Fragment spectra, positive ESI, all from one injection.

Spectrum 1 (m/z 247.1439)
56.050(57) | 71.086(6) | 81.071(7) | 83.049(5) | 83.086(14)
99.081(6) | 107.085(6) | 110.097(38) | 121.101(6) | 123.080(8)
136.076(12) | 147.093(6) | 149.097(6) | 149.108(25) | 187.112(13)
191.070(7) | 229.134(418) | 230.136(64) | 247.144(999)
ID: Composition C14H19N2O2+; not identified further. (p = 1.00). RT 5.2 min.
Peaks: 56.050 C3H6N+ | 110.097 C7H12N+ | 149.108 C9H13N2+ loss of C5H6O2 | 229.134 C14H17N2O+ loss of H2O | 247.144 C14H19N2O2+ (precursor)

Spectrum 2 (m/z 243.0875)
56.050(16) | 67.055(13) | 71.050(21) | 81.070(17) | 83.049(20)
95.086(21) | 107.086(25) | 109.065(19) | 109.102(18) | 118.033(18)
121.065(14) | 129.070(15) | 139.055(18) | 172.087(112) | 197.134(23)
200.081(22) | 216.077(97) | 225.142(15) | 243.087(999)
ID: lumichrome, Cc1cc2nc3[nH]c(=O)[nH]c(=O)c3nc2cc1C; C12H10N4O2, [M+H]+. No standard was run. Likely class: Pteridines and derivatives. (p = 0.91). RT 5.4 min.
Peaks: 56.050 C3H6N+ | 67.055 C5H7+ | 71.050 C4H7O+ | 83.049 C5H7O+ | 121.065 C8H9O+ | 129.070 C10H9+ | 172.087 C10H10N3+ loss of C2HNO2 | 200.081 C11H10N3O+ loss of HNCO | 216.077 C11H10N3O2+ loss of HCN | 243.087 C12H11N4O2+ (precursor)
Candidates for C12H10N4O2 [M+H]+, with the chance of each: lumichrome, Cc1cc2nc3[nH]c(=O)[nH]c(=O)c3nc2cc1C: 0.91 | none of these: 0.09

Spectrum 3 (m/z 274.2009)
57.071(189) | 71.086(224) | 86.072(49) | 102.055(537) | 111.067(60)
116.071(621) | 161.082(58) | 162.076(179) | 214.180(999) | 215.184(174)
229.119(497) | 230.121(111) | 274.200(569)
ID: Likely formula C14H27NO4 ([M+H]+, ion C14H28NO4+). Likely class: Carboxylic acids and derivatives. (p = 0.94). RT 5.1 min.
Peaks: 57.071 C4H9+ | 71.086 C5H11+ | 102.055 C4H8NO2+ | 116.071 C5H10NO2+ | 162.076 C6H12NO4+ | 214.180 C12H24NO2+ loss of C2H4O2 | 274.200 C14H28NO4+ (precursor)
Candidates for C14H27NO4 [M+H]+, with the chance of each: 3-[2-carboxyethyl(octyl)amino]propanoic acid, CCCCCCCCN(CCC(=O)O)CCC(=O)O: 0.36 | 3-[2-carboxyethyl(2-ethylhexyl)amino]propanoic acid, CCCCC(CC)CN(CCC(=O)O)CCC(=O)O: 0.18 | none of these: 0.46

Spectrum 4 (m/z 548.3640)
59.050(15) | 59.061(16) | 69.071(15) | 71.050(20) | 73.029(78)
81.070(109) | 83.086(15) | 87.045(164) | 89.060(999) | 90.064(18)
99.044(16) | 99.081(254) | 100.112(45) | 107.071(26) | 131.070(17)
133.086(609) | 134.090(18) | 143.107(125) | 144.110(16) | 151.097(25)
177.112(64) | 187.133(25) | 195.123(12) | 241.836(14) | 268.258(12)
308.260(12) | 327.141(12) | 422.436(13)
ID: Likely formula C24H50O12 ([M+NH4]+, ion C24H54NO12+). Likely class: Organooxygen compounds. (p = 0.97). RT 5.4 min.
Peaks: 73.029 C3H5O2+ | 81.070 C6H9+ | 87.045 C4H7O2+ | 89.060 C4H9O2+ | 99.081 C6H11O+ | 133.086 C6H13O3+ | 143.107 C8H15O2+ | 177.112 C8H17O4+

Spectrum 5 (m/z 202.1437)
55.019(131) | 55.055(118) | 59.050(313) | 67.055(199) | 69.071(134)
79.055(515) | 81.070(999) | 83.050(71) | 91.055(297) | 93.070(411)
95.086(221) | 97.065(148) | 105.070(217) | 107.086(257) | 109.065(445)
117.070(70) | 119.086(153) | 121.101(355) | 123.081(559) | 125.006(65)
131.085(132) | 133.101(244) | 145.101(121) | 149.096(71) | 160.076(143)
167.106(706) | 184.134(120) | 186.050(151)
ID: Likely formula C10H16O3 ([M+NH4]+, ion C10H20NO3+). (p = 0.96). RT 5.0 min.
Peaks: 55.019 C3H3O+ | 55.055 C4H7+ | 59.050 C3H7O+ | 67.055 C5H7+ | 69.071 C5H9+ | 79.055 C6H7+ | 81.070 C6H9+ | 83.050 C5H7O+ | 91.055 C7H7+ | 93.070 C7H9+ | 95.086 C7H11+ | 97.065 C6H9O+ | 105.070 C8H9+ loss of C2H11NO3 | 107.086 C8H11+ loss of C2H9NO3 | 109.065 C7H9O+ loss of C3H11NO2 | 117.070 C9H9+ loss of CH11NO3 | 119.086 C9H11+ loss of CH9NO3 | 121.101 C9H13+ loss of CH7NO3 | 123.081 C8H11O+ loss of C2H9NO2 | 131.085 C10H11+ loss of H9NO3 | 149.096 C10H13O+ loss of 2 H2O + NH3 | 167.106 C10H15O2+ loss of H2O + NH3 | 184.134 C10H18NO2+ loss of H2O

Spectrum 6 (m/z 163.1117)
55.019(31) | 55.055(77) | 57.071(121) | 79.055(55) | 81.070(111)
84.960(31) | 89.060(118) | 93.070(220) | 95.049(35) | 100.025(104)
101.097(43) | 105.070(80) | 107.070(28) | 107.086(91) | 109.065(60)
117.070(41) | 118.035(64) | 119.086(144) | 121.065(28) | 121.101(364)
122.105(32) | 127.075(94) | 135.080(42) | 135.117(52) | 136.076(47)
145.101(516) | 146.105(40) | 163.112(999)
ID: Composition C11H15O+; not identified further. (p = 1.00). RT 5.2 min.
Peaks: 55.019 C3H3O+ | 55.055 C4H7+ | 57.071 C4H9+ | 79.055 C6H7+ loss of C5H8O | 81.070 C6H9+ loss of C5H6O | 93.070 C7H9+ loss of C4H6O | 95.049 C6H7O+ loss of C5H8 | 105.070 C8H9+ loss of C3H6O | 107.086 C8H11+ loss of C3H4O | 109.065 C7H9O+ loss of C4H6 | 117.070 C9H9+ loss of C2H6O | 119.086 C9H11+ loss of C2H4O | 121.065 C8H9O+ loss of C3H6 | 121.101 C9H13+ loss of C2H2O | 135.080 C9H11O+ loss of C2H4 | 135.117 C10H15+ loss of CO | 145.101 C11H13+ loss of H2O | 163.112 C11H15O+ (precursor)

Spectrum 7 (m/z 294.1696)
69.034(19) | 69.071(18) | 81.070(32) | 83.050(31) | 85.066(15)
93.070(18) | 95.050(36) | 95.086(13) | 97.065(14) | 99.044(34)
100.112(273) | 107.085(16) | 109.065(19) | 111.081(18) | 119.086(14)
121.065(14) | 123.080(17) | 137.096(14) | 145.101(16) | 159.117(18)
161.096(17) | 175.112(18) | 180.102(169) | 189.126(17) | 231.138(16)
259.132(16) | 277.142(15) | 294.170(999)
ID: Composition C16H24NO4+; not identified further. (p = 0.99). RT 5.4 min.
Peaks: 69.034 C4H5O+ | 69.071 C5H9+ | 81.070 C6H9+ | 83.050 C5H7O+ | 85.066 C5H9O+ | 93.070 C7H9+ | 95.050 C6H7O+ | 95.086 C7H11+ | 97.065 C6H9O+ | 99.044 C5H7O2+ | 107.085 C8H11+ | 109.065 C7H9O+ | 111.081 C7H11O+ | 119.086 C9H11+ | 121.065 C8H9O+ | 123.080 C8H11O+ | 137.096 C9H13O+ | 145.101 C11H13+ | 159.117 C12H15+ | 161.096 C11H13O+ | 175.112 C12H15O+ | 180.102 C10H14NO2+ | 231.138 C15H19O2+ loss of CH5NO2 | 259.132 C16H19O3+ loss of H2O + NH3 | 294.170 C16H24NO4+ (precursor)

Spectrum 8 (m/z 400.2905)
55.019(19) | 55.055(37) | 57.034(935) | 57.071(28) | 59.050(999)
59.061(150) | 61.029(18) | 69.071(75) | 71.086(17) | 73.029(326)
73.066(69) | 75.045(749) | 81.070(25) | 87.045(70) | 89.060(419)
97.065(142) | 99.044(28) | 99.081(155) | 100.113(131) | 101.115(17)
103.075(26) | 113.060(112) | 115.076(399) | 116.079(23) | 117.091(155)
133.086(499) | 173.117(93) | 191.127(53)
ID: Likely formula C18H38O8 ([M+NH4]+, ion C18H42NO8+). Likely class: Organooxygen compounds. (p = 0.98). RT 5.3 min.
Peaks: 57.034 C3H5O+ | 59.050 C3H7O+ | 69.071 C5H9+ | 73.029 C3H5O2+ | 73.066 C4H9O+ | 75.045 C3H7O2+ | 87.045 C4H7O2+ | 89.060 C4H9O2+ | 97.065 C6H9O+ | 99.081 C6H11O+ | 113.060 C6H9O2+ | 115.076 C6H11O2+ | 117.091 C6H13O2+ | 133.086 C6H13O3+ | 173.117 C9H17O3+

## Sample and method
Species named by the depositors: Water
Preparation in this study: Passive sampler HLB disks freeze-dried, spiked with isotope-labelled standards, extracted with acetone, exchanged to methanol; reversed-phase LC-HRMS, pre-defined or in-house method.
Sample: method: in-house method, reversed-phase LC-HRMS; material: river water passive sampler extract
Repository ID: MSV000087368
